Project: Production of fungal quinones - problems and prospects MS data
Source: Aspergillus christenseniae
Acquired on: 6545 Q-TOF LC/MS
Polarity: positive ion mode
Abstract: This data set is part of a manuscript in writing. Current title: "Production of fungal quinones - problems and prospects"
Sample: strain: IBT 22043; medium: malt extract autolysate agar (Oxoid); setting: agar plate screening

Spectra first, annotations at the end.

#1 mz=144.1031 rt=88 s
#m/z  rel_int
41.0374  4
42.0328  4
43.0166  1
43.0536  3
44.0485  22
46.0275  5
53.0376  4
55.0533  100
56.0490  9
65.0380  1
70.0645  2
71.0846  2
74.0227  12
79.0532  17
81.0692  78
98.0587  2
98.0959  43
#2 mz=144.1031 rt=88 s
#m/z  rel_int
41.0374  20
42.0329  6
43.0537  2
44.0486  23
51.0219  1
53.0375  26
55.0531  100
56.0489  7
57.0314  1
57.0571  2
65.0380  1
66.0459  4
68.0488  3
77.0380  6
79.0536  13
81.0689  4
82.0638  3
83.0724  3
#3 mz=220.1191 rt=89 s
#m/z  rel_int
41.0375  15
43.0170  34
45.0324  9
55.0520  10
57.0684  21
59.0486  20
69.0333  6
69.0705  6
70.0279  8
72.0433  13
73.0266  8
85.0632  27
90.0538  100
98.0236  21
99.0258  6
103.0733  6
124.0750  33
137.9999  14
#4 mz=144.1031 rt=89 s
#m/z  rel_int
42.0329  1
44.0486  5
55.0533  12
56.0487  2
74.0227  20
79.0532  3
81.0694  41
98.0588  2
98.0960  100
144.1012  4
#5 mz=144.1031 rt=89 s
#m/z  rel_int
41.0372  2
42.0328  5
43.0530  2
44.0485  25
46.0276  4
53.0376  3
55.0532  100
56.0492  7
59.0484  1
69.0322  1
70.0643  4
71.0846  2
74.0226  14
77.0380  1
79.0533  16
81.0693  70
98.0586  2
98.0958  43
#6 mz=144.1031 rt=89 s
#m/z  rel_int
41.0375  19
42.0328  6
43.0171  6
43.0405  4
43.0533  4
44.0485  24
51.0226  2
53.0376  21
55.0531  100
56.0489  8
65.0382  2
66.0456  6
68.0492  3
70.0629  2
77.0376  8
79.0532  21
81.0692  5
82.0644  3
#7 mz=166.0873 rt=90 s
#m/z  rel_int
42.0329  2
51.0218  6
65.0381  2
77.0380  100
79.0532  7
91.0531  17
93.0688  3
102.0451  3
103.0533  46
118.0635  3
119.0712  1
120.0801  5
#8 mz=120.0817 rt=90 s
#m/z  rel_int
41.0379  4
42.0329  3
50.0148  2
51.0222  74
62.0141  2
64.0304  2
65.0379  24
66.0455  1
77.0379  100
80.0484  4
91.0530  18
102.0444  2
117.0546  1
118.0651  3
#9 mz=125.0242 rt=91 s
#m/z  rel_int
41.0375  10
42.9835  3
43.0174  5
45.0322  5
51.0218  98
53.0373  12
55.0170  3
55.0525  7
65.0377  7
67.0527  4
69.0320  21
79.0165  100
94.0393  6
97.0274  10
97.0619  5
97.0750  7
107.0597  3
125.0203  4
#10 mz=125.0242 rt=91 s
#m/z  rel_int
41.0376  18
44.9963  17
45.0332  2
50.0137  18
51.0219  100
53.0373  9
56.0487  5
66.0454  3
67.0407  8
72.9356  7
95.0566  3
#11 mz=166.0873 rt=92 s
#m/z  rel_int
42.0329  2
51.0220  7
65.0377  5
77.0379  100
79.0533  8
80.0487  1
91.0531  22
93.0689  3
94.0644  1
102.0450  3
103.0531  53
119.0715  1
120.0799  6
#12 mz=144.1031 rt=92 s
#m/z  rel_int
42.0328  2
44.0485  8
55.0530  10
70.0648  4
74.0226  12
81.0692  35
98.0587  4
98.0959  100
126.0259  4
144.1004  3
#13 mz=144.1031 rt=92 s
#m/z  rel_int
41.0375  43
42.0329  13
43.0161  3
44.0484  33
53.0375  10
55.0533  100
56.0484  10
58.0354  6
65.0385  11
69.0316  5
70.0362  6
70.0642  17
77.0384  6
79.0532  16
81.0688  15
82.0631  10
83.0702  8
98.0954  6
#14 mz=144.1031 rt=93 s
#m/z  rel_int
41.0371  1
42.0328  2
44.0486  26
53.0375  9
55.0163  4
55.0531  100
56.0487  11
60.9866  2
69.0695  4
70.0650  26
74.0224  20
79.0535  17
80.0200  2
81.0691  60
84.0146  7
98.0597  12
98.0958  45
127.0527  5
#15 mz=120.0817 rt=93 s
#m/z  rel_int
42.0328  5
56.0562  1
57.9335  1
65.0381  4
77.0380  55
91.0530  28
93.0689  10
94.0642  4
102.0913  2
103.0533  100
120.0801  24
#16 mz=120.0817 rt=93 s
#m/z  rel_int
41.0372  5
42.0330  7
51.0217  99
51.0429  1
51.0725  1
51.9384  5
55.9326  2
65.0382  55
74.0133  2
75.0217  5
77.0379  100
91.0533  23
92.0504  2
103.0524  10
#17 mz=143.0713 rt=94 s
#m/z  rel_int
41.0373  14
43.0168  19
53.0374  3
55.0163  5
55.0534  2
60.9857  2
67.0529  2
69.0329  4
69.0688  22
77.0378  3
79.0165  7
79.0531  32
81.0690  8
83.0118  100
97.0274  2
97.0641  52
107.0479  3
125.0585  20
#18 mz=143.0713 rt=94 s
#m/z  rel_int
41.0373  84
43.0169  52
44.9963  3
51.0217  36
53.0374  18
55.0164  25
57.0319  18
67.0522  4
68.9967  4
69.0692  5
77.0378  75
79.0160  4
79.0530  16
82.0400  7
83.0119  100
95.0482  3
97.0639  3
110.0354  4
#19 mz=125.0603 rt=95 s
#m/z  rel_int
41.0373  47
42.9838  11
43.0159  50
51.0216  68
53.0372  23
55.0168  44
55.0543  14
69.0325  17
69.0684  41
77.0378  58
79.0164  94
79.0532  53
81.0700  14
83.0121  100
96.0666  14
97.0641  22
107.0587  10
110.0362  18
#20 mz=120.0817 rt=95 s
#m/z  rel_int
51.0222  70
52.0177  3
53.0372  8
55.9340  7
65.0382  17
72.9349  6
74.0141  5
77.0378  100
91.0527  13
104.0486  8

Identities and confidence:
1 (144.1031): Composition C7H14NO2+; not identified further. Likely class: Carboxylic acids and derivatives.
Fragment ions: 98.0959 C6H12N+ loss of CH2O2 | 81.0692 C6H9+ loss of CH5NO2 | 79.0532 C6H7+ loss of CH7NO2 | 74.0227 C2H4NO2+ loss of C5H10 | 56.0490 C3H6N+ loss of C4H8O2 | 55.0533 C4H7+ loss of C3H7NO2 | 46.0275 CH4NO+ loss of C6H10O | 44.0485 C2H6N+ loss of C5H8O2 | 42.0328 C2H4N+ loss of C5H10O2
2 (144.1031): Composition C7H14NO2+; not identified further.
Fragment ions: 79.0536 C6H7+ loss of CH7NO2 | 77.0380 C6H5+ loss of CH9NO2 | 56.0489 C3H6N+ loss of C4H8O2 | 55.0531 C4H7+ loss of C3H7NO2 | 53.0375 C4H5+ loss of C3H9NO2 | 44.0486 C2H6N+ loss of C5H8O2 | 42.0329 C2H4N+ loss of C5H10O2 | 41.0374 C3H5+ loss of C4H9NO2
3 (220.1191): [M+H]+ of C9H17NO5. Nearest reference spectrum pantothenic acid, CC(C)(CO)C(O)C(=O)NCCC(=O)O; the fit is partial, so an isomer is as likely.
Fragment ions: 124.0750 C7H10NO+ loss of C2H8O4 | 98.0236 C4H4NO2+ loss of C5H14O3 | 90.0538 C3H8NO2+ loss of C6H10O3 | 72.0433 C3H6NO+ loss of C6H12O4 | 70.0279 C3H4NO+ loss of C6H14O4 | 59.0486 C3H7O+ loss of C6H11NO4 | 45.0324 C2H5O+ loss of C7H13NO4 | 43.0170 C2H3O+ loss of C7H15NO4 | 41.0375 C3H5+ loss of C6H13NO5
4 (144.1031): Level 3: related to the [M+H]+ ion of cycloleucine, NC1(C(=O)O)CCCC1, with +CH2 (+14.0157 Da). So [M+H]+ of C7H13NO2. Reads as one more CH2 (methylated form or homolog). The formula is firmer than the structure.
Fragment ions: 144.1012 C7H14NO2+ (precursor) | 98.0960 C6H12N+ loss of CH2O2 | 98.0588 C5H8NO+ loss of C2H6O | 81.0694 C6H9+ loss of CH5NO2 | 79.0532 C6H7+ loss of CH7NO2 | 56.0487 C3H6N+ loss of C4H8O2 | 55.0533 C4H7+ loss of C3H7NO2 | 42.0329 C2H4N+ loss of C5H10O2
5 (144.1031): Composition C7H14NO2+; not identified further. Likely class: Carboxylic acids and derivatives.
Fragment ions: 98.0958 C6H12N+ loss of CH2O2 | 81.0693 C6H9+ loss of CH5NO2 | 79.0533 C6H7+ loss of CH7NO2 | 74.0226 C2H4NO2+ loss of C5H10 | 56.0492 C3H6N+ loss of C4H8O2 | 55.0532 C4H7+ loss of C3H7NO2 | 44.0485 C2H6N+ loss of C5H8O2 | 42.0328 C2H4N+ loss of C5H10O2
6 (144.1031): Composition C7H14NO2+; not identified further.
Fragment ions: 81.0692 C6H9+ loss of CH5NO2 | 79.0532 C6H7+ loss of CH7NO2 | 77.0376 C6H5+ loss of CH9NO2 | 56.0489 C3H6N+ loss of C4H8O2 | 55.0531 C4H7+ loss of C3H7NO2 | 53.0376 C4H5+ loss of C3H9NO2 | 44.0485 C2H6N+ loss of C5H8O2 | 43.0171 C2H3O+ loss of C5H11NO | 42.0328 C2H4N+ loss of C5H10O2 | 41.0375 C3H5+ loss of C4H9NO2
7 (166.0873): Neutral formula C9H11NO2 ([M+H]+); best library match Phenylalanine, SMILES NC(Cc1ccccc1)C(=O)O. Isomers are not excluded.
Fragment ions: 120.0801 C8H10N+ phenylalanine immonium | 118.0635 C8H8N+ loss of CH4O2 | 103.0533 C8H7+ loss of CH5NO2 | 93.0688 C7H9+ from *Cc1ccccc1 | 91.0531 C7H7+ benzyl/tropylium | 79.0532 C6H7+ from *c1ccccc1 | 77.0380 C6H5+ phenyl | 65.0381 C5H5+ loss of C4H7NO2 | 51.0218 C4H3+ loss of C5H9NO2 | 42.0329 C2H4N+ loss of C7H8O2
8 (120.0817): Composition C8H10N+; not identified further. Likely class: Benzene and substituted derivatives.
Fragment ions: 91.0530 C7H7+ loss of CH3N | 77.0379 C6H5+ loss of C2H5N | 65.0379 C5H5+ loss of C3H5N | 51.0222 C4H3+ loss of C4H7N
9 (125.0242): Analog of 4-hydroxybenzaldehyde (O=Cc1ccc(O)cc1); mass difference +1.9793, +O -CH2. Formula C6H4O3, [M+H]+. The scaffold is a hypothesis.
Fragment ions: 97.0274 C5H5O2+ loss of CO | 79.0165 C5H3O+ loss of CH2O2 | 55.0170 C3H3O+ loss of C3H2O2 | 53.0373 C4H5+ loss of C2O3 | 51.0218 C4H3+ loss of C2H2O3 | 43.0174 C2H3O+ loss of C4H2O2 | 41.0375 C3H5+ loss of C3O3
10 (125.0242): Composition C6H5O3+; not identified further.
Ranked candidates: oxepine-2,7-dione, O=c1ccccc(=O)o1 as [M+H]+ (0.36) | 1H-furo[3,4-c]furan-3-one, O=C1OCc2cocc21 as [M+H]+ (0.08) | 2-oxopyran-4-carbaldehyde, O=Cc1ccoc(=O)c1 as [M+H]+ (0.06) | pyrylium-2-carboxylic acid, O=C(O)c1cccc[o+]1 as [M]+ (0.05) | none of these (0.45)
Fragment ions: 53.0373 C4H5+ loss of C2O3 | 51.0219 C4H3+ loss of C2H2O3 | 44.9963 CHO2+ loss of C5H4O | 41.0376 C3H5+ loss of C3O3
11 (166.0873): [M+H]+ of Phenylalanine (C9H11NO2); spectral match. NC(Cc1ccccc1)C(=O)O. (Organic acids and derivatives > Carboxylic acids and derivatives).
Fragment ions: 120.0799 C8H10N+ phenylalanine immonium | 103.0531 C8H7+ loss of CH5NO2 | 93.0689 C7H9+ from *Cc1ccccc1 | 91.0531 C7H7+ benzyl/tropylium | 79.0533 C6H7+ from *c1ccccc1 | 77.0379 C6H5+ phenyl | 65.0377 C5H5+ loss of C4H7NO2 | 51.0220 C4H3+ loss of C5H9NO2 | 42.0329 C2H4N+ loss of C7H8O2
12 (144.1031): Composition C7H14NO2+; not identified further. Likely class: Carboxylic acids and derivatives.
Fragment ions: 144.1004 C7H14NO2+ (precursor) | 98.0959 C6H12N+ loss of CH2O2 | 81.0692 C6H9+ loss of CH5NO2 | 74.0226 C2H4NO2+ loss of C5H10 | 55.0530 C4H7+ loss of C3H7NO2 | 44.0485 C2H6N+ loss of C5H8O2
13 (144.1031): Composition C7H14NO2+; not identified further.
Fragment ions: 98.0954 C6H12N+ loss of CH2O2 | 81.0688 C6H9+ loss of CH5NO2 | 79.0532 C6H7+ loss of CH7NO2 | 77.0384 C6H5+ loss of CH9NO2 | 70.0642 C4H8N+ loss of C3H6O2 | 65.0385 C5H5+ loss of C2H9NO2 | 56.0484 C3H6N+ loss of C4H8O2 | 55.0533 C4H7+ loss of C3H7NO2 | 53.0375 C4H5+ loss of C3H9NO2 | 44.0484 C2H6N+ loss of C5H8O2 | 42.0329 C2H4N+ loss of C5H10O2 | 41.0375 C3H5+ loss of C4H9NO2
14 (144.1031): Composition C7H14NO2+; not identified further. Likely class: Carboxylic acids and derivatives.
Fragment ions: 98.0958 C6H12N+ loss of CH2O2 | 98.0597 C5H8NO+ loss of C2H6O | 81.0691 C6H9+ loss of CH5NO2 | 79.0535 C6H7+ loss of CH7NO2 | 74.0224 C2H4NO2+ loss of C5H10 | 70.0650 C4H8N+ loss of C3H6O2 | 69.0695 C5H9+ loss of C2H5NO2 | 56.0487 C3H6N+ loss of C4H8O2 | 55.0531 C4H7+ loss of C3H7NO2 | 53.0375 C4H5+ loss of C3H9NO2 | 44.0486 C2H6N+ loss of C5H8O2
15 (120.0817): Composition C8H10N+; not identified further.
Fragment ions: 120.0801 C8H10N+ (precursor) | 103.0533 C8H7+ loss of NH3 | 94.0642 C6H8N+ loss of C2H2 | 93.0689 C7H9+ loss of HCN | 91.0530 C7H7+ loss of CH3N | 77.0380 C6H5+ loss of C2H5N | 42.0328 C2H4N+ loss of C6H6
16 (120.0817): Composition C8H10N+; not identified further.
Fragment ions: 91.0533 C7H7+ loss of CH3N | 77.0379 C6H5+ loss of C2H5N | 65.0382 C5H5+ loss of C3H5N | 51.0217 C4H3+ loss of C4H7N | 42.0330 C2H4N+ loss of C6H6
17 (143.0713): Ion C7H11O3+, likely [M+H]+ of C7H10O3; structure open.
Fragment ions: 125.0585 C7H9O2+ loss of H2O | 97.0641 C6H9O+ loss of CH2O2 | 83.0118 C4H3O2+ loss of C3H8O | 81.0690 C6H9+ loss of CH2O3 | 79.0531 C6H7+ loss of CH2O2 + H2O | 79.0165 C5H3O+ loss of C2H8O2 | 69.0688 C5H9+ loss of C2H2O3 | 43.0168 C2H3O+ loss of C5H8O2
18 (143.0713): Ion C7H11O3+, likely [M+H]+ of C7H10O3; structure open.
Fragment ions: 83.0119 C4H3O2+ loss of C3H8O | 79.0530 C6H7+ loss of CH2O2 + H2O | 77.0378 C6H5+ loss of CH6O3 | 69.0692 C5H9+ loss of C2H2O3 | 53.0374 C4H5+ loss of C3H6O3 | 51.0217 C4H3+ loss of C3H8O3 | 43.0169 C2H3O+ loss of C5H8O2 | 41.0373 C3H5+ loss of C4H6O3
19 (125.0603): Composition C7H9O2+; not identified further. Possibly an in-source product of 17.
Fragment ions: 110.0362 C6H6O2+• | 97.0641 C6H9O+ loss of CO | 83.0121 C4H3O2+ loss of C3H6 | 81.0700 C6H9+ loss of CO2 | 79.0532 C6H7+ loss of CH2O2 | 79.0164 C5H3O+ loss of C2H6O | 77.0378 C6H5+ loss of CH4O2 | 69.0684 C5H9+ loss of C2O2 | 69.0325 C4H5O+ loss of C3H4O | 55.0543 C4H7+ loss of C3H2O2 | 55.0168 C3H3O+ loss of C4H6O | 53.0372 C4H5+ loss of C3H4O2 | 51.0216 C4H3+ loss of C3H6O2 | 41.0373 C3H5+ loss of C4H4O2
20 (120.0817): Composition C8H10N+; not identified further. May be an in-source fragment.
Fragment ions: 104.0486 C7H6N+ loss of CH4 | 91.0527 C7H7+ loss of CH3N | 77.0378 C6H5+ loss of C2H5N | 65.0382 C5H5+ loss of C3H5N | 53.0372 C4H5+ loss of C4H5N | 51.0222 C4H3+ loss of C4H7N
